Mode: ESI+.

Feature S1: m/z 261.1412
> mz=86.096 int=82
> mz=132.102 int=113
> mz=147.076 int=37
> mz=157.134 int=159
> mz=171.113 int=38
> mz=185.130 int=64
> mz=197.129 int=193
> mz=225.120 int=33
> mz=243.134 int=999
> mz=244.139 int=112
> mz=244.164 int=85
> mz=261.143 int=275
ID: C11H21N2O5+; most likely C11H20N2O5 as [M+H]+. No structure assigned. Class: Carboxylic acids and derivatives. (p = 0.95). RT = 0.9 min.
Possible structures for C11H20N2O5 [M+H]+ (probability): Glu-Leu, CC(C)CC(NC(=O)C(N)CCC(=O)O)C(=O)O: 17%; glutamylisoleucine, CCC(C)C(NC(=O)C(N)CCC(=O)O)C(=O)O: 14%; gamma-Glutamylleucine, CC(C)CC(NC(=O)CCC(N)C(=O)O)C(=O)O: 5%; not listed: 64%
Peaks: 86.096: C5H12N+ (loss of C6H9NO5); 132.102: C6H14NO2+ (loss of C5H7NO3); 157.134: C8H17N2O+ (loss of C3H4O4); 185.130: C9H17N2O2+ (loss of C2H4O3); 197.129: C10H17N2O2+ (loss of CH2O2 + H2O); 243.134: C11H19N2O4+ (loss of H2O); 261.143: precursor

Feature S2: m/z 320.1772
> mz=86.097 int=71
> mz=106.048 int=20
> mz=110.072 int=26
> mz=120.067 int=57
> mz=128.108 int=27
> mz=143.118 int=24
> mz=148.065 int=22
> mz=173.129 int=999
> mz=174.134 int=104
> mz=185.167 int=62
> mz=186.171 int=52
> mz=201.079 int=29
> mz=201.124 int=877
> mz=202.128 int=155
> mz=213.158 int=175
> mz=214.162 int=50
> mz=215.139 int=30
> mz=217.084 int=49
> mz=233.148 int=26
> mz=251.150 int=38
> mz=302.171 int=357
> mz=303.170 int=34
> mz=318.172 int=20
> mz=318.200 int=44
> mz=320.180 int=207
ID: C13H26N3O6+; most likely C13H25N3O6 as [M+H]+. No structure assigned. (p = 0.94). RT = 1.0 min.
Possible structures for C13H25N3O6 [M+H]+ (probability): Ser-Leu-Thr, CC(C)CC(NC(=O)C(N)CO)C(=O)NC(C(=O)O)C(C)O: 6%; Ser-Ile-Thr, CCC(C)C(NC(=O)C(N)CO)C(=O)NC(C(=O)O)C(C)O: 4%; not listed: 90%
Peaks: 86.097: C5H12N+; 120.067: C4H10NO3+; 173.129: C8H17N2O2+ (loss of C5H9NO4); 185.167: C10H21N2O+ (loss of C3H5NO5); 201.124: C9H17N2O3+ (loss of C4H9NO3); 213.158: C11H21N2O2+ (loss of C2H5NO4); 217.084: C8H13N2O5+ (loss of C5H13NO); 302.171: C13H24N3O5+ (loss of H2O); 320.180: precursor

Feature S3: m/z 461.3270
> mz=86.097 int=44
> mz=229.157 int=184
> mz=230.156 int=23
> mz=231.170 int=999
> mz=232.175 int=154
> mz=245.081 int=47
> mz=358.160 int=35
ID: Composition C22H45N4O6+; not identified further. Class: Carboxylic acids and derivatives. (p = 1.00). RT = 1.2 min.
Peaks: 86.097: C5H12N+; 229.157: C11H21N2O3+; 231.170: C11H23N2O3+

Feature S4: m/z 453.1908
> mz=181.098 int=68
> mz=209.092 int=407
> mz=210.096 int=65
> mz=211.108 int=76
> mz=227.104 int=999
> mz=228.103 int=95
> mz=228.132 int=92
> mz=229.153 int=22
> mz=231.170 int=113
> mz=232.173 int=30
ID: C18H30N4NaO8+; most likely C18H30N4O8 as [M+Na]+. No structure assigned. Class: Carboxylic acids and derivatives. Another ion of the same compound would help confirm this. (p = 0.91). RT = 1.2 min.
Peaks: 228.103: C14H14NO2+; 228.132: C8H19N3NaO3+; 231.170: C11H23N2O3+

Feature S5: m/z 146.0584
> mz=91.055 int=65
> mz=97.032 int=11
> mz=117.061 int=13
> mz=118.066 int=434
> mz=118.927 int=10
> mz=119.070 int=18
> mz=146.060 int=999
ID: Composition C9H8NO+; not identified further. (p = 1.00). RT = 1.4 min.
Peaks: 91.055: C7H7+ (loss of C2HNO); 118.066: C8H8N+ (loss of CO); 146.060: precursor

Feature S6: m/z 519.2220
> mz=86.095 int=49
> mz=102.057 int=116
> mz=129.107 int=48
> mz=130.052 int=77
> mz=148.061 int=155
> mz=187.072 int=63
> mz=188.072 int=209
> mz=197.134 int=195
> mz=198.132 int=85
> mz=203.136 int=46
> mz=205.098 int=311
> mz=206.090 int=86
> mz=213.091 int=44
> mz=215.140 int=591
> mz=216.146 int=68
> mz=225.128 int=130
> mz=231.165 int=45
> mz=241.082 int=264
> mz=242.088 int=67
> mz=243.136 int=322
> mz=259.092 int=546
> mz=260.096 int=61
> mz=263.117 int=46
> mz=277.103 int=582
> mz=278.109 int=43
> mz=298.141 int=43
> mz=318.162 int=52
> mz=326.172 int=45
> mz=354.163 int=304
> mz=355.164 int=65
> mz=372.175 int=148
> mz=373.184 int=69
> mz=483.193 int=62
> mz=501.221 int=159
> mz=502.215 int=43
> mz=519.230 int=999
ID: C21H35N4O11+; most likely C21H34N4O11 as [M+H]+. No structure assigned. Class: Polypeptides. (p = 0.96). RT = 1.5 min.
Peaks: 86.095: C5H12N+; 102.057: C4H8NO2+; 148.061: C5H10NO4+; 187.072: C7H11N2O4+; 188.072: C11H10NO2+; 197.134: C15H17+; 205.098: C11H13N2O2+; 213.091: C14H13O2+; 215.140: C10H19N2O3+; 225.128: C16H17O+; 241.082: C10H13N2O5+; 242.088: C7H16NO8+; 243.136: C11H19N2O4+; 259.092: C10H15N2O6+; 277.103: C10H17N2O7+; 298.141: C13H20N3O5+; 326.172: C15H24N3O5+ (loss of C6H11NO6); 372.175: C16H26N3O7+ (loss of C5H9NO4); 501.221: C21H33N4O10+ (loss of H2O)

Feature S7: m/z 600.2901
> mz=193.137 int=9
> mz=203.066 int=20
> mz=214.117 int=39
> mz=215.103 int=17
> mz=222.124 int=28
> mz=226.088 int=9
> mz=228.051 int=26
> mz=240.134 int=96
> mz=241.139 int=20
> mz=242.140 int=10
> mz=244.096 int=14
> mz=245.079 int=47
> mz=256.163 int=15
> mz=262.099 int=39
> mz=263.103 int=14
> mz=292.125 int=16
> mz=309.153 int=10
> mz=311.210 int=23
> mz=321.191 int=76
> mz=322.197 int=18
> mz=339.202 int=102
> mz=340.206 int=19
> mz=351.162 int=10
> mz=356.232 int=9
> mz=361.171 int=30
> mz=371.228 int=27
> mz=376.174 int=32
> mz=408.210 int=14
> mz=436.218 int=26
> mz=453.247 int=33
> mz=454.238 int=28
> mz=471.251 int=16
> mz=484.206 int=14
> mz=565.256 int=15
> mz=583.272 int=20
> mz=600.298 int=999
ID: C25H42N7O10+; most likely C25H41N7O10 as [M+H]+. No structure assigned. Class: Peptidomimetics. (p = 0.95). RT = 1.6 min.
Possible structures for C25H41N7O10 [M+H]+ (probability): CC(C)C(NC(=O)C(CCCCN)NC(=O)C1CCC(=O)N1)C(=O)NC(CC(N)=O)C(=O)NC(CCC(=O)O)C(=O)O (in silico): 15%; not listed: 85%
Peaks: 222.124: C11H16N3O2+; 240.134: C11H18N3O3+; 256.163: C7H22N5O5+; 292.125: C9H18N5O6+; 484.206: C20H30N5O9+ (loss of C5H12N2O); 583.272: C25H39N6O10+ (loss of NH3); 600.298: precursor

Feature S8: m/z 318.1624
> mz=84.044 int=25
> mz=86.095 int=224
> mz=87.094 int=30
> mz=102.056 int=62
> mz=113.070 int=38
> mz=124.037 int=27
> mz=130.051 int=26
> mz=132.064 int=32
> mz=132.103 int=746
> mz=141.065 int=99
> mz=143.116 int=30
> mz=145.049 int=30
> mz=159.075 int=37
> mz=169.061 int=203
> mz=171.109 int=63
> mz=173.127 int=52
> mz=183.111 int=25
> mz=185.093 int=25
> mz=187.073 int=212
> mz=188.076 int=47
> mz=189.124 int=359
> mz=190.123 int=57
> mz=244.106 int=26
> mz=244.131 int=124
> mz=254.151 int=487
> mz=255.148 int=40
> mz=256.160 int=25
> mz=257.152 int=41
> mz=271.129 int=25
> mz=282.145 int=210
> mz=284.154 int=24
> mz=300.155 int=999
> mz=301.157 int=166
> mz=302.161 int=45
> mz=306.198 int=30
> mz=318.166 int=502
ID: C13H24N3O6+; most likely C13H23N3O6 as [M+H]+. No structure assigned. (p = 0.99). RT = 1.7 min.
Possible structures for C13H23N3O6 [M+H]+ (probability): Glu-Gly-Leu, CC(C)CC(NC(=O)CNC(=O)C(N)CCC(=O)O)C(=O)O: 9%; Glu-Gly-Ile, CCC(C)C(NC(=O)CNC(=O)C(N)CCC(=O)O)C(=O)O: 6%; not listed: 85%
Peaks: 86.095: C5H12N+; 102.056: C4H8NO2+; 132.103: C6H14NO2+ (loss of C7H10N2O4); 141.065: C6H9N2O2+ (loss of C7H15NO4); 169.061: C7H9N2O3+ (loss of C6H15NO3); 187.073: C7H11N2O4+ (loss of C6H13NO2); 189.124: C8H17N2O3+ (loss of C5H7NO3); 190.123: C12H16NO+ (loss of CH8N2O5); 244.131: C10H18N3O4+ (loss of C3H6O2); 254.151: C12H20N3O3+ (loss of CH2O2 + H2O); 257.152: C12H21N2O4+ (loss of CH3NO2); 282.145: C13H20N3O4+ (loss of 2 H2O); 300.155: C13H22N3O5+ (loss of H2O); 318.166: precursor

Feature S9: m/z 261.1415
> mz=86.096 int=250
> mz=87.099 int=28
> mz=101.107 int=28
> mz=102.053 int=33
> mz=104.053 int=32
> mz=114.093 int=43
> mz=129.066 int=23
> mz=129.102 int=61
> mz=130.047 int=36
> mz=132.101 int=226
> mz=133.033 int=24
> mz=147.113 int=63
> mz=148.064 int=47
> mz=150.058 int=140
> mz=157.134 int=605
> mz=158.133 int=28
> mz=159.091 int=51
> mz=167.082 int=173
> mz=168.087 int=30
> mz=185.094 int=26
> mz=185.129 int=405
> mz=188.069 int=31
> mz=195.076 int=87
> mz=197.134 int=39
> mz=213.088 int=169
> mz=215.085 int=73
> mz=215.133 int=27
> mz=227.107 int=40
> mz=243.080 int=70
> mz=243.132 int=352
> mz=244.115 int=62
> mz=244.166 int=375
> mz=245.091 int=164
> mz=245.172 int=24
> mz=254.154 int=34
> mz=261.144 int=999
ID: C11H21N2O5+; most likely C11H20N2O5 as [M+H]+. No structure assigned. Class: Carboxylic acids and derivatives. (p = 0.97). RT = 1.8 min.
Peaks: 86.096: C5H12N+ (loss of C6H9NO5); 101.107: C5H13N2+ (loss of C6H8O5); 114.093: C6H12NO+ (loss of C5H9NO4); 129.102: C6H13N2O+ (loss of C5H8O4); 132.101: C6H14NO2+ (loss of C5H7NO3); 147.113: C6H15N2O2+ (loss of C5H6O3); 157.134: C8H17N2O+ (loss of C3H4O4); 159.091: C10H11N2+ (loss of CH10O5); 167.082: C8H11N2O2+ (loss of C3H10O3); 185.094: C8H13N2O3+ (loss of C3H8O2); 185.129: C9H17N2O2+ (loss of C2H4O3); 195.076: C9H11N2O3+ (loss of C2H10O2); 213.088: C9H13N2O4+ (loss of C2H8O); 261.144: precursor

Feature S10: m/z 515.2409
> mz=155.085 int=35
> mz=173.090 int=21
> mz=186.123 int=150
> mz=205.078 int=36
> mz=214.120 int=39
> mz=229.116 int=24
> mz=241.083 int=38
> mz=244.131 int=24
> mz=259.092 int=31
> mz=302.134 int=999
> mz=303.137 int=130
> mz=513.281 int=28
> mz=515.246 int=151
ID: C21H35N6O9+; most likely C21H34N6O9 as [M+H]+. No structure assigned. Class: Carboxylic acids and derivatives. (p = 0.93). RT = 1.9 min.
Possible structures for C21H34N6O9 [M+H]+ (probability): CC(C)C(NC(=O)C(N)CC(N)=O)C(=O)N1CCCC1C(=O)NCC(=O)NC(CCC(=O)O)C(=O)O (in silico): 21%; not listed: 79%
Peaks: 186.123: C8H16N3O2+; 515.246: precursor

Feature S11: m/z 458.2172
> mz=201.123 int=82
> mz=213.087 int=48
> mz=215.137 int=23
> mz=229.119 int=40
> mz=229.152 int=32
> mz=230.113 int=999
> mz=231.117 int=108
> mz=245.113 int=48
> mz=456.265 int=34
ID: C19H32N5O8+; most likely C19H31N5O8 as [M+H]+. No structure assigned. (p = 0.95). RT = 1.9 min.
Possible structures for C19H31N5O8 [M+H]+ (probability): CC(C)C(NC(=O)C(N)CCC(=O)O)C(=O)N1CCCC1C(=O)NC(CC(N)=O)C(=O)O (in silico): 19%; not listed: 81%
Peaks: 201.123: C9H17N2O3+; 213.087: C9H13N2O4+; 229.119: C10H17N2O4+; 230.113: C9H16N3O4+; 245.113: C10H17N2O5+

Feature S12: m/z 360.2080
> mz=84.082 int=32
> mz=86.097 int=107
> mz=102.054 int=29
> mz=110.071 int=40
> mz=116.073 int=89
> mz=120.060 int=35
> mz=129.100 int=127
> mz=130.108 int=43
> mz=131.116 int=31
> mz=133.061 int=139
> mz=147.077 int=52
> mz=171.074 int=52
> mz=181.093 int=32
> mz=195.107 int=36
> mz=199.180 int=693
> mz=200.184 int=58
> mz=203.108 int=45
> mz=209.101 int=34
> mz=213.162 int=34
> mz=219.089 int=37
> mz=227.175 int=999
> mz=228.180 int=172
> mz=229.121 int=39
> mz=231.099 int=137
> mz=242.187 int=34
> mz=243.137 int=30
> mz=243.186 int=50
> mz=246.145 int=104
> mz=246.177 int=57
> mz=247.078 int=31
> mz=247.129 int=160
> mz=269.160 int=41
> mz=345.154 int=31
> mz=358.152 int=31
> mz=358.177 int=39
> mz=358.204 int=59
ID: C16H30N3O6+; most likely C16H29N3O6 as [M+H]+. No structure assigned. (p = 0.95). RT = 2.0 min.
Possible structures for C16H29N3O6 [M+H]+ (probability): Leu-Leu-Asp, CC(C)CC(N)C(=O)NC(CC(C)C)C(=O)NC(CC(=O)O)C(=O)O: 11%; Ile-Ile-Asp, CCC(C)C(N)C(=O)NC(C(=O)NC(CC(=O)O)C(=O)O)C(C)CC: 10%; Leu-Ile-Asp, CCC(C)C(NC(=O)C(N)CC(C)C)C(=O)NC(CC(=O)O)C(=O)O: 10%; Ile-Leu-Asp, CCC(C)C(N)C(=O)NC(CC(C)C)C(=O)NC(CC(=O)O)C(=O)O: 10%; not listed: 59%
Peaks: 86.097: C5H12N+; 110.071: C5H8N3+; 133.061: C4H9N2O3+; 147.077: C5H11N2O3+; 199.180: C11H23N2O+ (loss of C5H7NO5); 203.108: C13H15O2+ (loss of C3H15N3O4); 227.175: C12H23N2O2+ (loss of C4H7NO4); 231.099: C9H15N2O5+ (loss of C7H15NO); 246.145: C10H20N3O4+ (loss of C6H10O2); 247.129: C10H19N2O5+ (loss of C6H11NO)

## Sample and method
Instrument: maXis
Preparation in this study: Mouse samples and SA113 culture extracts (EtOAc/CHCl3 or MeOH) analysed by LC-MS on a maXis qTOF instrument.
Run details: run type: medium control; extract: methanol; strain: SA113
Project: Staphylococcus aureus SA113 - Mice atopic dermatitis experiments
Keywords: atopic dermatitis, Staphylococcus aureus
